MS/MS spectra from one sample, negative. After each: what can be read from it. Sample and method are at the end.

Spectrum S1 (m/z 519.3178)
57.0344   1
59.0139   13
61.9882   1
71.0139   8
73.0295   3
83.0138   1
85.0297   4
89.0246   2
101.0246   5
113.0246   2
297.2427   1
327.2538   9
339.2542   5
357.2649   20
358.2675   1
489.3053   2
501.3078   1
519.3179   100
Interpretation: Composition C26H47O10-; not identified further. (p = 1.00). Collision energy 27.5.
Assigned peaks: 519.3179: C26H47O10- (precursor); 501.3078: C26H45O9- (loss of H2O); 357.2649: C20H37O5- (loss of C6H10O5); 339.2542: C20H35O4- (loss of C6H12O6); 327.2538: C19H35O4- (loss of C7H12O6); 113.0246: C5H5O3-; 101.0246: C4H5O3-; 89.0246: C3H5O3-; 85.0297: C4H5O2-; 83.0138: C4H3O2-; 73.0295: C3H5O2-; 71.0139: C3H3O2-; 59.0139: C2H3O2-; 57.0344: C3H5O-

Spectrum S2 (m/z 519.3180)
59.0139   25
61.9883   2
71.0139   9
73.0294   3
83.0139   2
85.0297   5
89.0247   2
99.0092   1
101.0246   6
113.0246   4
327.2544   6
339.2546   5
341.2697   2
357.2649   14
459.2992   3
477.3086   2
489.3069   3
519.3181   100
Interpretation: Composition C26H47O10-; not identified further. (p = 1.00). Collision energy 27.5.
Assigned peaks: 519.3181: C26H47O10- (precursor); 489.3069: C25H45O9- (loss of CH2O); 477.3086: C24H45O9- (loss of C2H2O); 357.2649: C20H37O5- (loss of C6H10O5); 341.2697: C20H37O4- (loss of C6H10O6); 339.2546: C20H35O4- (loss of C6H12O6); 327.2544: C19H35O4- (loss of C7H12O6); 113.0246: C5H5O3-; 101.0246: C4H5O3-; 99.0092: C4H3O3-; 89.0247: C3H5O3-; 85.0297: C4H5O2-; 83.0139: C4H3O2-; 73.0294: C3H5O2-; 71.0139: C3H3O2-; 59.0139: C2H3O2-

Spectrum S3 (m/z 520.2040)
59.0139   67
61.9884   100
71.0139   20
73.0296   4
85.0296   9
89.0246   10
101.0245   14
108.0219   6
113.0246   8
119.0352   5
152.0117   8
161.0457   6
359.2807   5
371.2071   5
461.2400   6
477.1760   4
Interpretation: The ion is best explained as C22H34NO13-. Collision energy 27.5.
Assigned peaks: 371.2071: C19H31O7- (loss of C3H3NO6); 161.0457: C6H9O5-; 119.0352: C4H7O4-; 113.0246: C5H5O3-; 101.0245: C4H5O3-; 89.0246: C3H5O3-; 85.0296: C4H5O2-; 73.0296: C3H5O2-; 71.0139: C3H3O2-; 59.0139: C2H3O2-

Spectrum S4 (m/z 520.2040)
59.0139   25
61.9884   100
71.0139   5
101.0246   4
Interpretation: Unknown. Collision energy 27.5.

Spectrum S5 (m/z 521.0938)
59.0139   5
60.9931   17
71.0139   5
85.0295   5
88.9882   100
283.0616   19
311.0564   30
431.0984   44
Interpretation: Ion formula probably C23H21O14-. (p = 0.52). Collision energy 27.5.
Assigned peaks: 431.0984: C21H19O10- (loss of C2H2O4); 311.0564: C17H11O6-; 283.0616: C16H11O5-; 88.9882: C2HO4-; 85.0295: C4H5O2-; 71.0139: C3H3O2-; 60.9931: CHO3-; 59.0139: C2H3O2-

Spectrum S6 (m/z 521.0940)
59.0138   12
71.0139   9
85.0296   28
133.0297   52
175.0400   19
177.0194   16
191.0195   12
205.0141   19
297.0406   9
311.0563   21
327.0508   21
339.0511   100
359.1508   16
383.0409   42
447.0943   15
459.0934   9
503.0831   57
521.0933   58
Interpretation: C23H21O14-; most likely C23H22O14 as [M-H]-. No structure assigned. (p = 0.99). Collision energy 27.5.
Assigned peaks: 521.0933: C23H21O14- (precursor); 503.0831: C23H19O13- (loss of H2O); 459.0934: C22H19O11- (loss of CH2O3); 447.0943: C21H19O11- (loss of C2H2O3); 383.0409: C19H11O9- (loss of C4H10O5); 339.0511: C18H11O7- (loss of C5H10O7); 327.0508: C17H11O7- (loss of C6H10O7); 311.0563: C17H11O6-; 297.0406: C16H9O6-; 191.0195: C6H7O7-; 177.0194: C9H5O4-; 175.0400: C10H7O3-; 133.0297: C8H5O2-; 85.0296: C4H5O2-; 71.0139: C3H3O2-; 59.0138: C2H3O2-

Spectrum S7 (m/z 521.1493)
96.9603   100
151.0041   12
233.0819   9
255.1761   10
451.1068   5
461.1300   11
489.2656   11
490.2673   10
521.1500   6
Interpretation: Unassigned. Collision energy 27.5.

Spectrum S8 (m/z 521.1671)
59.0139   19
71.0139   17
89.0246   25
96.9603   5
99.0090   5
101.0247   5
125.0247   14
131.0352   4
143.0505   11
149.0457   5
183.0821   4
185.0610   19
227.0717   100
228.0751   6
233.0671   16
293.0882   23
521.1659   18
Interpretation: Composition C25H29O12-; not identified further. (p = 1.00). Collision energy 27.5.
Assigned peaks: 521.1659: C25H29O12- (precursor); 293.0882: C11H17O9-; 233.0671: C9H13O7-; 227.0717: C14H11O3-; 185.0610: C12H9O2-; 183.0821: C13H11O-; 149.0457: C5H9O5-; 143.0505: C10H7O-; 131.0352: C5H7O4-; 125.0247: C6H5O3-; 101.0247: C4H5O3-; 99.0090: C4H3O3-; 89.0246: C3H5O3-; 71.0139: C3H3O2-; 59.0139: C2H3O2-

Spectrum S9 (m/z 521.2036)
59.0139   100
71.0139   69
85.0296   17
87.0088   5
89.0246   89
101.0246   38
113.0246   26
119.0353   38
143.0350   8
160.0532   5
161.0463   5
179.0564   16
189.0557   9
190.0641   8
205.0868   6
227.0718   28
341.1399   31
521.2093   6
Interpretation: C26H33O11-; most likely C26H34O11 as [M-H]-. No structure assigned. (p = 1.00). Collision energy 27.5.
Assigned peaks: 521.2093: C26H33O11- (precursor); 341.1399: C20H21O5- (loss of C6H12O6); 227.0718: C14H11O3-; 205.0868: C12H13O3-; 189.0557: C11H9O3-; 179.0564: C6H11O6-; 161.0463: C6H9O5-; 143.0350: C6H7O4-; 119.0353: C4H7O4-; 113.0246: C5H5O3-; 101.0246: C4H5O3-; 89.0246: C3H5O3-; 87.0088: C3H3O3-; 85.0296: C4H5O2-; 71.0139: C3H3O2-; 59.0139: C2H3O2-

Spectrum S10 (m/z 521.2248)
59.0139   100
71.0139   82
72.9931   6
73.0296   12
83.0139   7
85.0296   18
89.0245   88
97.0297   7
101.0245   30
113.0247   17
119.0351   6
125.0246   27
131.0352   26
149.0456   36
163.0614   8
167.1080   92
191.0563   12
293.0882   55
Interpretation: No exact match. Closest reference: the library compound, CC(C)=CCCC(C)=CCOC1OC(COC2OCC(O)(CO)C2O)C(O)C(O)C1O ([M+HCOO]- 493.2291), shifted by +27.9949 (+CO). That gives C22H36O11 ([M+HCOO]-). The link is tentative. Collision energy 27.5.
Assigned peaks: 293.0882: C11H17O9-; 191.0563: C7H11O6-; 149.0456: C5H9O5-; 131.0352: C5H7O4-; 125.0246: C6H5O3-; 119.0351: C4H7O4-; 113.0247: C5H5O3-; 101.0245: C4H5O3-; 97.0297: C5H5O2-; 89.0245: C3H5O3-; 85.0296: C4H5O2-; 83.0139: C4H3O2-; 73.0296: C3H5O2-; 72.9931: C2HO3-; 71.0139: C3H3O2-; 59.0139: C2H3O2-

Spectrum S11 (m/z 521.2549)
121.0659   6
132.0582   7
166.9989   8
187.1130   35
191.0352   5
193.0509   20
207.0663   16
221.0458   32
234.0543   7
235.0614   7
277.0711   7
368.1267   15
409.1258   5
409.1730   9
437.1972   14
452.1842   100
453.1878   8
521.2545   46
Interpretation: C31H37O7-; most likely C31H38O7 as [M-H]-. No structure assigned. (p = 0.98). Collision energy 27.5.
Assigned peaks: 521.2545: C31H37O7- (precursor); 452.1842: C26H28O7-•; 437.1972: C26H29O6- (loss of C5H8O); 368.1267: C21H20O6-•; 235.0614: C12H11O5-; 221.0458: C11H9O5-; 207.0663: C11H11O4-; 193.0509: C10H9O4-; 191.0352: C10H7O4-; 187.1130: C13H15O-; 121.0659: C8H9O-

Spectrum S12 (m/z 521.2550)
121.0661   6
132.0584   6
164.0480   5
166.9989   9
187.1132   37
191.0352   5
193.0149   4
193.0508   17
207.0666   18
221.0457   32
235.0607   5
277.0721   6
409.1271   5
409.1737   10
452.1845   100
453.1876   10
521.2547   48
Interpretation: C31H37O7-; most likely C31H38O7 as [M-H]-. No structure assigned. (p = 0.99). Collision energy 27.5.
Assigned peaks: 521.2547: C31H37O7- (precursor); 452.1845: C26H28O7-•; 277.0721: C14H13O6-; 235.0607: C12H11O5-; 221.0457: C11H9O5-; 207.0666: C11H11O4-; 193.0508: C10H9O4-; 193.0149: C9H5O5-; 191.0352: C10H7O4-; 187.1132: C13H15O-; 121.0661: C8H9O-

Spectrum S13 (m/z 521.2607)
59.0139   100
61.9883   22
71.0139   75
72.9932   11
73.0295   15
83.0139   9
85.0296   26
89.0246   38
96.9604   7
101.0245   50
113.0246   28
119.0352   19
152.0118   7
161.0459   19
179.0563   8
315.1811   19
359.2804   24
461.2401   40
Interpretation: Composition C24H41O12-; not identified further. (p = 1.00). Collision energy 27.5.
Assigned peaks: 461.2401: C22H37O10- (loss of C2H4O2); 359.2804: C20H39O5- (loss of C4H2O7); 315.1811: C16H27O6-; 179.0563: C6H11O6-; 161.0459: C6H9O5-; 119.0352: C4H7O4-; 113.0246: C5H5O3-; 101.0245: C4H5O3-; 89.0246: C3H5O3-; 85.0296: C4H5O2-; 83.0139: C4H3O2-; 73.0295: C3H5O2-; 72.9932: C2HO3-; 71.0139: C3H3O2-; 59.0139: C2H3O2-

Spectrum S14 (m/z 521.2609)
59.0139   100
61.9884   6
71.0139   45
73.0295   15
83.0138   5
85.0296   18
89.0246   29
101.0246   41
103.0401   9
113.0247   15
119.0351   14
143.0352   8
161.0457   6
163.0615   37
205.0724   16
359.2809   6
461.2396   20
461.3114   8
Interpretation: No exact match. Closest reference: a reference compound, CC(C)=CCCC(C)=CCOC1OC(COC2OCC(O)(CO)C2O)C(O)C(O)C1O ([M+CH3COO]- 507.2447), shifted by +14.0157 (+CH2). That gives C22H38O10 ([M+CH3COO]-). The scaffold is a hypothesis. Collision energy 27.5.
Assigned peaks: 461.2396: C22H37O10- (loss of C2H4O2); 205.0724: C8H13O6-; 163.0615: C6H11O5-; 161.0457: C6H9O5-; 143.0352: C6H7O4-; 119.0351: C4H7O4-; 113.0247: C5H5O3-; 103.0401: C4H7O3-; 101.0246: C4H5O3-; 89.0246: C3H5O3-; 85.0296: C4H5O2-; 73.0295: C3H5O2-; 71.0139: C3H3O2-; 59.0139: C2H3O2-

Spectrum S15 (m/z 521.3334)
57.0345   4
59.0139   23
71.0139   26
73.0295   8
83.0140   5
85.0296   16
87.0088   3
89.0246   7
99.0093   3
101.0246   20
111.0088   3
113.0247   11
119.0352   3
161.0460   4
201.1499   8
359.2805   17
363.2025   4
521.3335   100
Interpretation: C26H49O10-; most likely C26H50O10 as [M-H]-. No structure assigned. (p = 0.98). Collision energy 27.5.
Assigned peaks: 521.3335: C26H49O10- (precursor); 363.2025: C17H31O8- (loss of C9H18O2); 359.2805: C20H39O5- (loss of C6H10O5); 201.1499: C11H21O3-; 161.0460: C6H9O5-; 119.0352: C4H7O4-; 113.0247: C5H5O3-; 111.0088: C5H3O3-; 101.0246: C4H5O3-; 99.0093: C4H3O3-; 89.0246: C3H5O3-; 87.0088: C3H3O3-; 85.0296: C4H5O2-; 83.0140: C4H3O2-; 73.0295: C3H5O2-; 71.0139: C3H3O2-; 59.0139: C2H3O2-; 57.0345: C3H5O-

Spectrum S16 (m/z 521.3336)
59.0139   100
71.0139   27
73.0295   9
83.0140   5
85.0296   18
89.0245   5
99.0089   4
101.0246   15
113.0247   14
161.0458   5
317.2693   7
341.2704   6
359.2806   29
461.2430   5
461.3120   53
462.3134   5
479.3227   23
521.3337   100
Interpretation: Composition C26H49O10-; not identified further. (p = 0.99). Collision energy 27.5.
Assigned peaks: 521.3337: C26H49O10- (precursor); 479.3227: C24H47O9- (loss of C2H2O); 461.3120: C24H45O8- (loss of C2H4O2); 359.2806: C20H39O5- (loss of C6H10O5); 341.2704: C20H37O4- (loss of C6H12O6); 317.2693: C18H37O4-; 161.0458: C6H9O5-; 113.0247: C5H5O3-; 101.0246: C4H5O3-; 99.0089: C4H3O3-; 89.0245: C3H5O3-; 85.0296: C4H5O2-; 83.0140: C4H3O2-; 73.0295: C3H5O2-; 71.0139: C3H3O2-; 59.0139: C2H3O2-

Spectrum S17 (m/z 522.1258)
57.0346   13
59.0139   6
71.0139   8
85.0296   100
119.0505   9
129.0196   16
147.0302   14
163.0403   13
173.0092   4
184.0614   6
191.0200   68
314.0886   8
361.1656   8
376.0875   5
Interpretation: Ion formula probably C23H24NO13-. (p = 0.61). Collision energy 27.5.
Assigned peaks: 314.0886: C13H16NO8-; 191.0200: C6H7O7-; 184.0614: C8H10NO4-; 173.0092: C6H5O6-; 163.0403: C9H7O3-; 147.0302: C5H7O5-; 129.0196: C5H5O4-; 119.0505: C8H7O-; 85.0296: C4H5O2-; 71.0139: C3H3O2-; 59.0139: C2H3O2-; 57.0346: C3H5O-

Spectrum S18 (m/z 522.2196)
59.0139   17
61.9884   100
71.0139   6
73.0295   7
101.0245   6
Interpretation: Precursor ion composition C22H36NO13-; no structure assigned. Collision energy 27.5.
Assigned peaks: 101.0245: C4H5O3-; 73.0295: C3H5O2-; 71.0139: C3H3O2-; 59.0139: C2H3O2-

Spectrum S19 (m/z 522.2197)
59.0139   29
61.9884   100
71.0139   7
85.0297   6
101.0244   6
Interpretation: Precursor ion composition C22H36NO13-; no structure assigned. Collision energy 27.5.
Assigned peaks: 101.0244: C4H5O3-; 85.0297: C4H5O2-; 71.0139: C3H3O2-; 59.0139: C2H3O2-

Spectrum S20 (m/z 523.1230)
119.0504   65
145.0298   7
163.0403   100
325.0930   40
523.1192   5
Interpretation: C21H28ClO13-; most likely C21H28O13 as [M+Cl]-. No structure assigned. (p = 0.99). Collision energy 27.5.
Assigned peaks: 523.1192: C21H28ClO13- (precursor); 325.0930: C15H17O8- (loss of C6H11ClO5); 163.0403: C9H7O3-; 145.0298: C9H5O2-; 119.0504: C8H7O-

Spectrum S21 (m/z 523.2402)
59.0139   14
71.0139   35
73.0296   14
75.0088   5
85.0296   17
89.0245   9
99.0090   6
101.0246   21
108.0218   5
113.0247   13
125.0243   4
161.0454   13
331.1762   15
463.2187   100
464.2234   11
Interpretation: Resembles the [M+HCOO]- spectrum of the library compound (CC12CCC(C(OC3OC(COC4OCC(O)(CO)C4O)C(O)C(O)C3O)C1)C(C)(C)O2, m/z 509.2240); the precursor differs by +CH2. Formula C22H38O11, [M+HCOO]-. Likely change: one more CH2 (methylated form or homolog). The scaffold is a hypothesis. Collision energy 27.5.
Assigned peaks: 463.2187: C21H35O11- (loss of C2H4O2); 331.1762: C16H27O7- (loss of C7H12O6); 161.0454: C6H9O5-; 125.0243: C6H5O3-; 113.0247: C5H5O3-; 101.0246: C4H5O3-; 99.0090: C4H3O3-; 89.0245: C3H5O3-; 85.0296: C4H5O2-; 75.0088: C2H3O3-; 73.0296: C3H5O2-; 71.0139: C3H3O2-; 59.0139: C2H3O2-

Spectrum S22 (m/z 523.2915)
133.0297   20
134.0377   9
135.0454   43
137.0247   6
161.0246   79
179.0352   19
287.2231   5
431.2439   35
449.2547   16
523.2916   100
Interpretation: Composition C28H43O9-; not identified further. (p = 1.00). Collision energy 27.5.
Assigned peaks: 523.2916: C28H43O9- (precursor); 449.2547: C25H37O7- (loss of C3H6O2); 431.2439: C25H35O6- (loss of C3H8O3); 287.2231: C16H31O4-; 179.0352: C9H7O4-; 161.0246: C9H5O3-; 137.0247: C7H5O3-; 135.0454: C8H7O2-; 134.0377: C8H6O2-•; 133.0297: C8H5O2-

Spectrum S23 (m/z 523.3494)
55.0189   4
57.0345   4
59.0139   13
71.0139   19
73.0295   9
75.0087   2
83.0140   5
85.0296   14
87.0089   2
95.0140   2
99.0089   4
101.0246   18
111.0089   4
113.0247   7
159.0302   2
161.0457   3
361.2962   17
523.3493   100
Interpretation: C26H51O10-; most likely C26H52O10 as [M-H]-. No structure assigned. (p = 0.97). Collision energy 27.5.
Assigned peaks: 523.3493: C26H51O10- (precursor); 361.2962: C20H41O5- (loss of C6H10O5); 161.0457: C6H9O5-; 159.0302: C6H7O5-; 113.0247: C5H5O3-; 111.0089: C5H3O3-; 101.0246: C4H5O3-; 99.0089: C4H3O3-; 95.0140: C5H3O2-; 87.0089: C3H3O3-; 85.0296: C4H5O2-; 83.0140: C4H3O2-; 75.0087: C2H3O3-; 73.0295: C3H5O2-; 71.0139: C3H3O2-; 59.0139: C2H3O2-; 57.0345: C3H5O-; 55.0189: C3H3O-

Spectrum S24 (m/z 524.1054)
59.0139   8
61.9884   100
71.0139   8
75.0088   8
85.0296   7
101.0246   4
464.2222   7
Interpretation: The ion is best explained as C22H22NO14-. Collision energy 27.5.
Assigned peaks: 101.0246: C4H5O3-; 85.0296: C4H5O2-; 75.0088: C2H3O3-; 71.0139: C3H3O2-; 59.0139: C2H3O2-

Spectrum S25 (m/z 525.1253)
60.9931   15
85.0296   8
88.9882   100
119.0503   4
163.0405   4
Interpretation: Ion formula probably C23H25O14-. (p = 0.58). Collision energy 27.5.
Assigned peaks: 163.0405: C9H7O3-; 119.0503: C8H7O-; 88.9882: C2HO4-; 85.0296: C4H5O2-; 60.9931: CHO3-

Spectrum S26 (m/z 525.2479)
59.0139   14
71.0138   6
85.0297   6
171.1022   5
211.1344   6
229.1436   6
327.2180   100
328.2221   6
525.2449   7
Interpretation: C24H42ClO10-; most likely C24H42O10 as [M+Cl]-. No structure assigned. (p = 0.94). Collision energy 27.5.
Assigned peaks: 525.2449: C24H42ClO10- (precursor); 327.2180: C18H31O5- (loss of C6H11ClO5); 211.1344: C12H19O3-; 171.1022: C9H15O3-; 85.0297: C4H5O2-; 71.0138: C3H3O2-; 59.0139: C2H3O2-

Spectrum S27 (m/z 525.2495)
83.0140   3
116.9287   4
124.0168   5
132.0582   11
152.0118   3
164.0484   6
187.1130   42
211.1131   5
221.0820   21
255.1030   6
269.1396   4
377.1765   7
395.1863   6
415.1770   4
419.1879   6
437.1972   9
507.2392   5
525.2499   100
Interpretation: Ion formula probably C30H37O8-. (p = 0.59). Collision energy 27.5.
Assigned peaks: 525.2499: C30H37O8- (precursor); 507.2392: C30H35O7- (loss of H2O); 437.1972: C26H29O6- (loss of C4H8O2); 419.1879: C26H27O5- (loss of C4H10O3); 415.1770: C23H27O7- (loss of C7H10O); 395.1863: C24H27O5- (loss of C6H10O3); 377.1765: C24H25O4- (loss of C6H12O4); 269.1396: C14H21O5-; 255.1030: C16H15O3-; 221.0820: C12H13O4-; 211.1131: C15H15O-; 187.1130: C13H15O-; 164.0484: C9H8O3-•; 132.0582: C9H8O-•; 124.0168: C6H4O3-•; 83.0140: C4H3O2-

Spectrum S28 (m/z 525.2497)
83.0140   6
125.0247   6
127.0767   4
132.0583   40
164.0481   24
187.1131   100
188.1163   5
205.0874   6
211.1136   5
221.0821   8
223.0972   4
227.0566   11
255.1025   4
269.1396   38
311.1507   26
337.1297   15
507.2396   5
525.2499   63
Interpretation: Ion formula probably C30H37O8-. (p = 0.59). Collision energy 27.5.
Assigned peaks: 525.2499: C30H37O8- (precursor); 507.2396: C30H35O7- (loss of H2O); 337.1297: C17H21O7- (loss of C13H16O); 311.1507: C16H23O6-; 269.1396: C14H21O5-; 255.1025: C16H15O3-; 227.0566: C10H11O6-; 223.0972: C12H15O4-; 221.0821: C12H13O4-; 211.1136: C15H15O-; 205.0874: C12H13O3-; 187.1131: C13H15O-; 164.0481: C9H8O3-•; 132.0583: C9H8O-•; 127.0767: C7H11O2-; 125.0247: C6H5O3-; 83.0140: C4H3O2-

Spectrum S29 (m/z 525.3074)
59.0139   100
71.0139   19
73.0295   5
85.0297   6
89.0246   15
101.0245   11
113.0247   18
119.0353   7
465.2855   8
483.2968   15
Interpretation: C28H45O9-; most likely C28H46O9 as [M-H]-. No structure assigned. (p = 0.96). Collision energy 27.5.
Assigned peaks: 483.2968: C26H43O8- (loss of C2H2O); 465.2855: C26H41O7- (loss of C2H4O2); 119.0353: C4H7O4-; 113.0247: C5H5O3-; 101.0245: C4H5O3-; 89.0246: C3H5O3-; 85.0297: C4H5O2-; 73.0295: C3H5O2-; 71.0139: C3H3O2-; 59.0139: C2H3O2-

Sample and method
Species named by the depositors: Rhynchosia volubilis
Instrument: Q Exactive
Project: Reference metabolome of Rhynchosia volubilis, several tissues, redundant spectra removed
